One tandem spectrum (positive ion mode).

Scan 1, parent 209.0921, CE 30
VERY STRONG: 101.0601 [C5H9O2+] 109.0764 [C6H9N2+] 209.0927 [C10H13N2O3+ precursor]. STRONG: 55.0544 [C4H7+] 87.0444 [C4H7O2+] 123.0921 [C7H11N2+ (loss of C3H2O3)] 163.0872 [C9H11N2O+ (loss of CH2O2)] 191.0822 [C10H11N2O2+ (loss of H2O)]. MEDIUM: 70.0654 [C4H8N+] 100.0761 [C5H10NO+] 110.0716 181.0613 [C8H9N2O3+ (loss of C2H4)] 181.0977 [C9H13N2O2+ (loss of CO)] 191.1187.
Which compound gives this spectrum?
C10H13N2O3+; most likely C10H12N2O3 as [M+H]+. No structure assigned. Estimated probability 0.84.

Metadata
Acquired on: Thermo Orbitrap Exploris 480
Run details: clinical group: ME/CFS patient; material: feces; extract: 50% methanol, C18 solid phase extraction; chromatography: Reversed phase; CORTECS UPLC T3 (50 x 2.1mm, 1.6um); condition: MECFS; sample source: Fecal sample
Dataset: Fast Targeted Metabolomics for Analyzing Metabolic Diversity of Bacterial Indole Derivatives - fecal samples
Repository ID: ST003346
